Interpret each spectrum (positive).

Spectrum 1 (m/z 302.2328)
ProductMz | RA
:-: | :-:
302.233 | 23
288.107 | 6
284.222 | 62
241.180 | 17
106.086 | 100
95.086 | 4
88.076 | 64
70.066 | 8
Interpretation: Level 3: related to the [M+H]+ ion of Lauryl diethanolamide, CCCCCCCCCCCC(=O)N(CCO)CCO, with +O -H2 (+13.9793 Da). That gives C16H31NO4 ([M+H]+). Reads as CH2 oxidized to a carbonyl. Treat the relationship as a lead only. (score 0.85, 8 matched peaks). Retention time: 8.0 min.
Assigned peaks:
70.066: C4H8N+
88.076: C4H10NO+
95.086: C7H11+
106.086: C4H12NO2+
241.180: C14H25O3+ (loss of C2H7NO)
284.222: C16H30NO3+ (loss of H2O)
302.233: C16H32NO4+ precursor

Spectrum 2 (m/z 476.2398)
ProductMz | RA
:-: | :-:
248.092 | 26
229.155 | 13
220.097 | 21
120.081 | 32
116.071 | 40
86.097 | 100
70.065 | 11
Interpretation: C24H34N3O7+; most likely C24H33N3O7 as [M+H]+. No structure assigned. Estimated probability 1.00. Retention time: 8.0 min.
Structure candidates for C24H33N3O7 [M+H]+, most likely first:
CC(C)CC(NC(=O)C(Cc1ccccc1)NC(=O)CCC(=O)O)C(=O)N1CCCC1C(=O)O (in silico): 13%
CCC(C)C(NC(=O)C(Cc1ccccc1)NC(=O)CCC(=O)O)C(=O)N1CCCC1C(=O)O (in silico): 10%
something else: 77%
Assigned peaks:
70.065: C4H8N+
86.097: C5H12N+
116.071: C5H10NO2+
120.081: C8H10N+
220.097: C12H14NO3+
229.155: C11H21N2O3+
248.092: C13H14NO4+

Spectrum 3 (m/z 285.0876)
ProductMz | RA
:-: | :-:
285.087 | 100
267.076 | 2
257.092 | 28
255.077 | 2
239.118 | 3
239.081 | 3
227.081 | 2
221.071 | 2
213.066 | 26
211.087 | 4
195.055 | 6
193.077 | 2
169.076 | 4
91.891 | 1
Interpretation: C15H13N2O4+; most likely C15H12N2O4 as [M+H]+. No structure assigned. Class: Harmala alkaloids. Estimated probability 0.98. Retention time: 8.2 min.
Structure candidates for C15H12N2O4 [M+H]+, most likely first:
O=C(O)c1cc2c([nH]c3ccccc32)c(C(=O)CCO)n1 (in silico): 12%
CC(O)C(=O)c1nc(C(=O)O)cc2c1[nH]c1ccccc12 (in silico): 3%
O=C(CC(O)C(=O)O)c1nccc2c1[nH]c1ccccc12 (in silico): 3%
something else: 82%
Assigned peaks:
169.076: C11H9N2+
193.077: C13H9N2+ (loss of C2H4O4)
195.055: C12H7N2O+ (loss of C3H6O3)
211.087: C13H11N2O+ (loss of C2H2O3)
213.066: C12H9N2O2+ (loss of C3H4O2)
221.071: C14H9N2O+ (loss of CH2O2 + H2O)
227.081: C13H11N2O2+ (loss of C2H2O2)
239.081: C14H11N2O2+ (loss of CH2O2)
255.077: C14H11N2O3+ (loss of CH2O)
257.092: C14H13N2O3+ (loss of CO)
267.076: C15H11N2O3+ (loss of H2O)
285.087: C15H13N2O4+ precursor

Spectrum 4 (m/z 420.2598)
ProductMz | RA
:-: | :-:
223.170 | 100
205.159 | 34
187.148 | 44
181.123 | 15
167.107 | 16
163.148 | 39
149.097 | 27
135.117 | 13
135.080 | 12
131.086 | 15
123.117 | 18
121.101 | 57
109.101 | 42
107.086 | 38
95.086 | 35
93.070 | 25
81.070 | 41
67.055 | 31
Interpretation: C20H38NO8+; most likely C20H34O8 as [M+NH4]+. No structure assigned. Estimated probability 0.99. Retention time: 8.3 min.
Assigned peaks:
67.055: C5H7+
81.070: C6H9+
93.070: C7H9+
95.086: C7H11+
107.086: C8H11+
109.101: C8H13+
121.101: C9H13+
123.117: C9H15+
131.086: C10H11+
135.080: C9H11O+
135.117: C10H15+
149.097: C10H13O+
163.148: C12H19+
167.107: C10H15O2+
181.123: C11H17O2+
187.148: C14H19+
205.159: C14H21O+
223.170: C14H23O2+

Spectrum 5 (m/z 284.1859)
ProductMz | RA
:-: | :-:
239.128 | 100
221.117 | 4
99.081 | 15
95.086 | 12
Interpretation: Composition C15H26NO4+; not identified further. Estimated probability 0.99. Retention time: 8.4 min.
Assigned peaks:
95.086: C7H11+
99.081: C6H11O+
221.117: C13H17O3+ (loss of C2H9NO)
239.128: C13H19O4+ (loss of C2H7N)

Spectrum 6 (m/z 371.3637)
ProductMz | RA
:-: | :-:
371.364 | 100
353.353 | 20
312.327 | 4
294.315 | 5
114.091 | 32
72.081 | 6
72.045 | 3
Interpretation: C22H47N2O2+; most likely C22H46N2O2 as [M+H]+. No structure assigned. Class: Carboxylic acids and derivatives. Estimated probability 0.99. Retention time: 8.5 min.
Assigned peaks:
72.045: C3H6NO+
72.081: C4H10N+
114.091: C6H12NO+
294.315: C20H40N+ (loss of C2H7NO2)
312.327: C20H42NO+ (loss of C2H5NO)
353.353: C22H45N2O+ (loss of H2O)
371.364: C22H47N2O2+ precursor

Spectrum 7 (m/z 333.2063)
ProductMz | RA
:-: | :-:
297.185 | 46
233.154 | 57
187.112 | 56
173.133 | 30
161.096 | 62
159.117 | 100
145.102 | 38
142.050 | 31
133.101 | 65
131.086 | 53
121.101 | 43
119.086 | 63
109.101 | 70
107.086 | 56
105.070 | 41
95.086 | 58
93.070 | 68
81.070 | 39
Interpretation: Composition C20H29O4+; not identified further. Estimated probability 1.00. Retention time: 8.6 min.
Assigned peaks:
81.070: C6H9+
93.070: C7H9+
95.086: C7H11+
105.070: C8H9+
107.086: C8H11+
109.101: C8H13+
119.086: C9H11+
121.101: C9H13+
131.086: C10H11+
133.101: C10H13+
145.102: C11H13+
159.117: C12H15+
161.096: C11H13O+
173.133: C13H17+
187.112: C13H15O+
233.154: C15H21O2+
297.185: C20H25O2+ (loss of 2 H2O)

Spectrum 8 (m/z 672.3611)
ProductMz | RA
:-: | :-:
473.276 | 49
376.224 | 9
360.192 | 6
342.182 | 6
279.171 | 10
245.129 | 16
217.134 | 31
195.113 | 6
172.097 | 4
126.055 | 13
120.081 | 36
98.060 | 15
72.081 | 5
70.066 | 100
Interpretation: C34H50N5O9+; most likely C34H49N5O9 as [M+H]+. No structure assigned. Estimated probability 0.91. Retention time: 8.6 min.
Assigned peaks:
70.066: C4H8N+
72.081: C4H10N+
98.060: C5H8NO+
120.081: C8H10N+
126.055: C6H8NO2+
172.097: C8H14NO3+
195.113: C10H15N2O2+
217.134: C13H17N2O+
245.129: C14H17N2O2+
279.171: C15H23N2O3+
342.182: C19H24N3O3+
360.192: C19H26N3O4+
376.224: C20H30N3O4+

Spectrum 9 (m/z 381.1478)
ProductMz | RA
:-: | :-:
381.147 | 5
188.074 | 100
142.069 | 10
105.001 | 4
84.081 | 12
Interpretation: C18H25N2O5S+; most likely C18H24N2O5S as [M+H]+. No structure assigned. Estimated probability 0.99. Retention time: 8.7 min.
Structure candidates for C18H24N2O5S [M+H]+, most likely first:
O=C(O)C(Cc1ccccc1)NC(=O)C1(NC(CS)C(=O)O)CCCC1 (in silico): 14%
something else: 86%
Assigned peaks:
84.081: C5H10N+
105.001: C3H5O2S+
142.069: C7H12NS+
188.074: C8H14NO2S+
381.147: C18H25N2O5S+ precursor

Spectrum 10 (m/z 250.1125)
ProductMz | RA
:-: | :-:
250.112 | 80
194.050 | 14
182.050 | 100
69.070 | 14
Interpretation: Composition C11H16N5S+; not identified further. Estimated probability 1.00. Retention time: 8.8 min.
Assigned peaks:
69.070: C5H9+
182.050: C6H8N5S+ (loss of C5H8)
194.050: C7H8N5S+ (loss of C4H8)
250.112: C11H16N5S+ precursor

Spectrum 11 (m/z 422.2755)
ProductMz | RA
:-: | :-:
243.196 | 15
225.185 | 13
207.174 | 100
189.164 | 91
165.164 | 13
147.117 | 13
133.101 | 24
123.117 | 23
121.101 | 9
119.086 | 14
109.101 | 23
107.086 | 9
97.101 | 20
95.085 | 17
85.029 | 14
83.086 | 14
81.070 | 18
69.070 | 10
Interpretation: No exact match. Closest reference: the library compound, CC(=O)CCC1=C(C)C(OC2OC(CO)C(O)C(O)C2O)C(O)CC1(C)C ([M+NH4]+ 406.2435), shifted by +16.0313 (+CH4). Formula C20H36O8, [M+NH4]+. The scaffold is a hypothesis. Retention time: 8.9 min.
Assigned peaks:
69.070: C5H9+
81.070: C6H9+
83.086: C6H11+
85.029: C4H5O2+
95.085: C7H11+
97.101: C7H13+
107.086: C8H11+
109.101: C8H13+
119.086: C9H11+
121.101: C9H13+
123.117: C9H15+
133.101: C10H13+
147.117: C11H15+
165.164: C12H21+
189.164: C14H21+
207.174: C14H23O+
225.185: C14H25O2+
243.196: C14H27O3+

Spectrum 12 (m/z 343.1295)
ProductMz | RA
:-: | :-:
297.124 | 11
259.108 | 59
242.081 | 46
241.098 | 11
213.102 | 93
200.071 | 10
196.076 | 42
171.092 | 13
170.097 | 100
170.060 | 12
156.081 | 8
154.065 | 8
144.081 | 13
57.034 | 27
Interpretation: Tentative composition C18H19N2O5+. Estimated probability 0.74. Retention time: 9.0 min.
Assigned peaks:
57.034: C3H5O+
144.081: C10H10N+
154.065: C11H8N+
156.081: C11H10N+
170.060: C11H8NO+
170.097: C12H12N+
171.092: C11H11N2+
196.076: C13H10NO+
200.071: C12H10NO2+
213.102: C13H13N2O+
241.098: C14H13N2O2+
242.081: C14H12NO3+
259.108: C14H15N2O3+ (loss of C4H4O2)
297.124: C17H17N2O3+ (loss of CH2O2)

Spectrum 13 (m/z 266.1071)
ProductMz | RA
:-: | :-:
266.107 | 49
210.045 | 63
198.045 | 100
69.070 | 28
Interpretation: C11H16N5OS+; most likely C11H15N5OS as [M+H]+. No structure assigned. Estimated probability 0.97. Retention time: 9.3 min.
Structure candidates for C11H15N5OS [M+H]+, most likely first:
CSc1nc(NCC=C(C)C)c2[nH]c(=O)[nH]c2n1 (in silico): 14%
something else: 86%
Assigned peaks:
69.070: C5H9+
198.045: C6H8N5OS+ (loss of C5H8)
210.045: C7H8N5OS+ (loss of C4H8)
266.107: C11H16N5OS+ precursor

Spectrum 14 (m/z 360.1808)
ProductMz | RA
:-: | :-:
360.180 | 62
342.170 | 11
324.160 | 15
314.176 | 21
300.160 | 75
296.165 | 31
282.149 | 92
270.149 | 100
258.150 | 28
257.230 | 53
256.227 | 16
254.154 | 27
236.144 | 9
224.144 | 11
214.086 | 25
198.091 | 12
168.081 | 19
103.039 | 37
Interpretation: C20H26NO5+; most likely C20H25NO5 as [M+H]+. No structure assigned. Estimated probability 0.97. Retention time: 9.4 min.
Assigned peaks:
103.039: C4H7O3+
168.081: C12H10N+
198.091: C13H12NO+
214.086: C13H12NO2+
224.144: C16H18N+
236.144: C17H18N+
254.154: C17H20NO+
258.150: C16H20NO2+
270.149: C17H20NO2+ (loss of C3H6O3)
282.149: C18H20NO2+ (loss of C2H6O3)
296.165: C19H22NO2+ (loss of CH2O2 + H2O)
300.160: C18H22NO3+ (loss of C2H4O2)
314.176: C19H24NO3+ (loss of CH2O2)
324.160: C20H22NO3+ (loss of 2 H2O)
342.170: C20H24NO4+ (loss of H2O)
360.180: C20H26NO5+ precursor

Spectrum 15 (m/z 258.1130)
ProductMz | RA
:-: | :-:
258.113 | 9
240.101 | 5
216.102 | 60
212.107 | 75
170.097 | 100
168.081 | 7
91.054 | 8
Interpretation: C15H16NO3+; most likely C15H15NO3 as [M+H]+. No structure assigned. Estimated probability 1.00. Retention time: 9.4 min.
Structure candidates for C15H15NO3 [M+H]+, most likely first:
CC(=O)c1cccn1C(Cc1ccccc1)C(=O)O (in silico): 21%
2-(1-benzylpyrrol-3-yl)-3-oxobutanoic acid, CC(=O)C(C(=O)O)c1ccn(Cc2ccccc2)c1: 3%
something else: 76%
Assigned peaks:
91.054: C7H7+
168.081: C12H10N+ (loss of C3H6O3)
170.097: C12H12N+ (loss of C3H4O3)
212.107: C14H14NO+ (loss of CH2O2)
216.102: C13H14NO2+ (loss of C2H2O)
240.101: C15H14NO2+ (loss of H2O)
258.113: C15H16NO3+ precursor

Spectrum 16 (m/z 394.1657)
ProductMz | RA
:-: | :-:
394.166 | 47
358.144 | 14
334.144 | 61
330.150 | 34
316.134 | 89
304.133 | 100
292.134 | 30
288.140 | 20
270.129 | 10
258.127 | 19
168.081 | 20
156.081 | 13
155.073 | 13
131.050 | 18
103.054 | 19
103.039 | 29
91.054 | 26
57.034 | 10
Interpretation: C23H24NO5+; most likely C23H23NO5 as [M+H]+. No structure assigned. Estimated probability 0.75. Retention time: 9.5 min.
Assigned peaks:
57.034: C3H5O+
91.054: C7H7+
103.039: C4H7O3+
103.054: C8H7+
131.050: C9H7O+
155.073: C11H9N+•
156.081: C11H10N+
168.081: C12H10N+
258.127: C19H16N+
270.129: C20H16N+
288.140: C20H18NO+
292.134: C19H18NO2+
304.133: C20H18NO2+ (loss of C3H6O3)
316.134: C21H18NO2+ (loss of C2H6O3)
330.150: C22H20NO2+ (loss of CH2O2 + H2O)
334.144: C21H20NO3+ (loss of C2H4O2)
358.144: C23H20NO3+ (loss of 2 H2O)
394.166: C23H24NO5+ precursor

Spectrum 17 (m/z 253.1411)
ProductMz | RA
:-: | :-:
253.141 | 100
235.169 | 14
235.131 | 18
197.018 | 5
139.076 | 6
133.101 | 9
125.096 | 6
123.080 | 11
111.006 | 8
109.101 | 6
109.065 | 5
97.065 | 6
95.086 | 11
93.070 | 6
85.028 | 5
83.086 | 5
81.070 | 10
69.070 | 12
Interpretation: C12H22NaO4+; most likely C12H22O4 as [M+Na]+. No structure assigned. This ion alone may not settle the call. Estimated probability 0.92. Retention time: 9.6 min.
Assigned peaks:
69.070: C5H9+
81.070: C6H9+
83.086: C6H11+
85.028: C4H5O2+
93.070: C7H9+
95.086: C7H11+
97.065: C6H9O+
109.065: C7H9O+
109.101: C8H13+
111.006: C3H4NaO3+
123.080: C8H11O+
125.096: C8H13O+
133.101: C10H13+
139.076: C8H11O2+
235.131: C12H20NaO3+ (loss of H2O)
253.141: C12H22NaO4+ precursor

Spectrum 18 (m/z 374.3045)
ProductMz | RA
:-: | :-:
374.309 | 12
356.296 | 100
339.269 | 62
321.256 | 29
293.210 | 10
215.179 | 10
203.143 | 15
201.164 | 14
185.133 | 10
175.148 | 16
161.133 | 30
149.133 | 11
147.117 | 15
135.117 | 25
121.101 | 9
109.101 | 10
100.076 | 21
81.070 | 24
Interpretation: Tentative composition C24H40NO2+. Estimated probability 0.70. Retention time: 9.6 min.
Assigned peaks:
81.070: C6H9+
100.076: C5H10NO+
109.101: C8H13+
121.101: C9H13+
135.117: C10H15+
147.117: C11H15+
149.133: C11H17+
161.133: C12H17+
175.148: C13H19+
185.133: C14H17+
201.164: C15H21+
203.143: C14H19O+
215.179: C16H23+
339.269: C24H35O+ (loss of H2O + NH3)
356.296: C24H38NO+ (loss of H2O)
374.309: C24H40NO2+ precursor

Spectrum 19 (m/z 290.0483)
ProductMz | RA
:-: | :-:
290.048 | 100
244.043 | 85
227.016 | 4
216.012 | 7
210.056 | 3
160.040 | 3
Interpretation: C14H12NO4S+; most likely C14H11NO4S as [M+H]+. No structure assigned. Estimated probability 0.87. Retention time: 9.7 min.
Assigned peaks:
160.040: C9H6NO2+
210.056: C13H8NO2+ (loss of CH4O2S)
216.012: C11H6NO2S+ (loss of C3H6O2)
227.016: C13H7O2S+ (loss of CH5NO2)
244.043: C13H10NO2S+ (loss of CH2O2)
290.048: C14H12NO4S+ precursor

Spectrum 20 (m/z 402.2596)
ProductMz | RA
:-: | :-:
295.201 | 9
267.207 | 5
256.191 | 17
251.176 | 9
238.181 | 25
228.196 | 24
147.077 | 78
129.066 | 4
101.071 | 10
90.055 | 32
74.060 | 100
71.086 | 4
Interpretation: C19H36N3O6+; most likely C19H35N3O6 as [M+H]+. No structure assigned. Estimated probability 0.97. Retention time: 9.8 min.
Structure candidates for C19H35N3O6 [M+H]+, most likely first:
CCCCCCCCCC(=O)NC(C(=O)NCC(=O)NC(C)C(=O)O)C(C)O (in silico): 15%
CCCCCCCCCC(O)CC(=O)NCC(=O)NCC(=O)NC(C)C(=O)O (in silico): 3%
something else: 82%
Assigned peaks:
71.086: C5H11+
74.060: C3H8NO+
90.055: C3H8NO2+
101.071: C4H9N2O+
129.066: C5H9N2O2+
147.077: C5H11N2O3+
228.196: C13H26NO2+
238.181: C14H24NO2+
251.176: C14H23N2O2+
256.191: C14H26NO3+
267.207: C15H27N2O2+
295.201: C16H27N2O3+

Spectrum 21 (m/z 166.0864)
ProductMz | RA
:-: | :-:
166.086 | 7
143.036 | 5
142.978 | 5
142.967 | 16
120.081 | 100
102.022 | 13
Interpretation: C9H12NO2+; most likely C9H11NO2 as [M+H]+. No structure assigned. Estimated probability 0.96. Retention time: 9.8 min.
Structure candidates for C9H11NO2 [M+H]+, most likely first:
Phenylalanine, NC(Cc1ccccc1)C(=O)O: 44%
something else: 56%
Assigned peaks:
120.081: C8H10N+ (loss of CH2O2)
166.086: C9H12NO2+ precursor

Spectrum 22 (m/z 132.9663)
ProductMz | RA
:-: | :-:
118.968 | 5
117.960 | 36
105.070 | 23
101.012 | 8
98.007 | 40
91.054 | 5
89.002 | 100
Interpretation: Unknown. Retention time: 9.9 min.

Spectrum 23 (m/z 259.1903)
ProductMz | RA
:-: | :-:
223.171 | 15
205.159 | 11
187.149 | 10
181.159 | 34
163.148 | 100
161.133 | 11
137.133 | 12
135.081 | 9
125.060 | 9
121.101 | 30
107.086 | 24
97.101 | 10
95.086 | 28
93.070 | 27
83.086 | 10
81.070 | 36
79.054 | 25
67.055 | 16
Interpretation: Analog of Brassylic acid (O=C(O)CCCCCCCCCCCC(=O)O); mass difference +14.0157, +CH2. That gives C14H26O4 ([M+H]+). The scaffold is a hypothesis. Retention time: 10.3 min.
Assigned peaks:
67.055: C5H7+
79.054: C6H7+
81.070: C6H9+
83.086: C6H11+
93.070: C7H9+
95.086: C7H11+
97.101: C7H13+
107.086: C8H11+
121.101: C9H13+
137.133: C10H17+
161.133: C12H17+ (loss of C2H10O4)
163.148: C12H19+ (loss of C2H8O4)
181.159: C12H21O+ (loss of C2H6O3)
187.149: C14H19+ (loss of H8O4)
205.159: C14H21O+ (loss of 3 H2O)

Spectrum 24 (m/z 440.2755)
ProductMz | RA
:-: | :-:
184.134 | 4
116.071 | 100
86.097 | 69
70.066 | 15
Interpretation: C22H38N3O6+; most likely C22H37N3O6 as [M+H]+. No structure assigned. Estimated probability 0.93. Retention time: 10.4 min.
Assigned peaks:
70.066: C4H8N+
86.097: C5H12N+
116.071: C5H10NO2+
184.134: C10H18NO2+

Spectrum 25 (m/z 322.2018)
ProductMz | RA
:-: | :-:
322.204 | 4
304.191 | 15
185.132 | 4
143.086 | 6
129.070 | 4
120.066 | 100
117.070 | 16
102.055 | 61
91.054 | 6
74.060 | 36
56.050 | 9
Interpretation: C18H28NO4+; most likely C18H27NO4 as [M+H]+. No structure assigned. Class: Carboxylic acids and derivatives. Estimated probability 0.97. Retention time: 10.5 min.
Structure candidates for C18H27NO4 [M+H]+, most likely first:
CC(O)C(NC(=O)CCCCCCCc1ccccc1)C(=O)O (in silico): 17%
something else: 83%
Assigned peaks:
56.050: C3H6N+
74.060: C3H8NO+
91.054: C7H7+
102.055: C4H8NO2+
117.070: C9H9+
120.066: C4H10NO3+
129.070: C10H9+
143.086: C11H11+
185.132: C14H17+
304.191: C18H26NO3+ (loss of H2O)
322.204: C18H28NO4+ precursor

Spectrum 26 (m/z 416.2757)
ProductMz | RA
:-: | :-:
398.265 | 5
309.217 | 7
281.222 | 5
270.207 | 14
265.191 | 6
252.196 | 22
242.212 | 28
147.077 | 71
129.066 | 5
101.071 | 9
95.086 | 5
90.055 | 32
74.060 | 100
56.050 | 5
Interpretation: C20H38N3O6+; most likely C20H37N3O6 as [M+H]+. No structure assigned. Estimated probability 0.98. Retention time: 10.5 min.
Assigned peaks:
56.050: C3H6N+
74.060: C3H8NO+
90.055: C3H8NO2+
95.086: C7H11+
101.071: C4H9N2O+
129.066: C5H9N2O2+
147.077: C5H11N2O3+
242.212: C14H28NO2+
252.196: C15H26NO2+
265.191: C15H25N2O2+
270.207: C15H28NO3+
281.222: C16H29N2O2+
309.217: C17H29N2O3+
398.265: C20H36N3O5+ (loss of H2O)

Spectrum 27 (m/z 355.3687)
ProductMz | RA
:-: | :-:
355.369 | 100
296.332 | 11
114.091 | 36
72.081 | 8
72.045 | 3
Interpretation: Level 2: C22H46N2O | [M+H]+ | CCCCCCCCCCCCCCCCNCCCCNC(C)=O Chain, branch and double-bond positions are not determined. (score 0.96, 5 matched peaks). Retention time: 10.7 min.
Assigned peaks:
72.045: C3H6NO+
72.081: C4H10N+
114.091: C6H12NO+
296.332: C20H42N+ (loss of C2H5NO)
355.369: C22H47N2O+ precursor

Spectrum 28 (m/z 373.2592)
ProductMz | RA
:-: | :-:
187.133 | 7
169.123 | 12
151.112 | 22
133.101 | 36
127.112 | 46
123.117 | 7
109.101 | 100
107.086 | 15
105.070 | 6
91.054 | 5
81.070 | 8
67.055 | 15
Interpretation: Composition C20H37O6+; not identified further. Estimated probability 1.00. Retention time: 10.8 min.
Structure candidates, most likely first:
verbalactone, CCCCCC1CC(O)CC(=O)OC(CCCCC)CC(O)CC(=O)O1 as [M+H]+: 9%
4-Hydroxy-10-methyl-2-oxecanone, CC1CCCCCC(O)CC(=O)O1 as [2M+H]+: 4%
4-hydroxy-6-(3-methylbutyl)oxan-2-one, CC(C)CCC1CC(O)CC(=O)O1 as [2M+H]+: 4%
4-hydroxy-6-pentyloxan-2-one, CCCCCC1CC(O)CC(=O)O1 as [2M+H]+: 3%
something else: 80%
Assigned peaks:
67.055: C5H7+
81.070: C6H9+
91.054: C7H7+
105.070: C8H9+
107.086: C8H11+
109.101: C8H13+
123.117: C9H15+
127.112: C8H15O+
133.101: C10H13+
151.112: C10H15O+
169.123: C10H17O2+
187.133: C10H19O3+

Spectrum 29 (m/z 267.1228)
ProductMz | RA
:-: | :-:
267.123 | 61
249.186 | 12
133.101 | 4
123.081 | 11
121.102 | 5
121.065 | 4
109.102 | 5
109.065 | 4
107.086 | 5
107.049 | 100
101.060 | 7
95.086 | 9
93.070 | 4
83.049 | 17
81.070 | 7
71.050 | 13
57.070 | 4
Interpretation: Composition C14H19O5+; not identified further. Estimated probability 0.99. Retention time: 10.8 min.
Assigned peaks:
57.070: C4H9+
71.050: C4H7O+
81.070: C6H9+
83.049: C5H7O+
93.070: C7H9+
95.086: C7H11+
101.060: C5H9O2+
107.049: C7H7O+
107.086: C8H11+
109.065: C7H9O+
109.102: C8H13+
121.065: C8H9O+
121.102: C9H13+
123.081: C8H11O+
133.101: C10H13+
267.123: C14H19O5+ precursor

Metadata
Source given for the study: 818|Bacteroides thetaiotaomicron
Mass spectrometer: Q Exactive
Sample: extract: C18 SPE, methanol-water (1:1); medium: PSB; time: 72 h; method: C18 reverse phase, positive mode, Q Exactive; treatment: Fries extract
Data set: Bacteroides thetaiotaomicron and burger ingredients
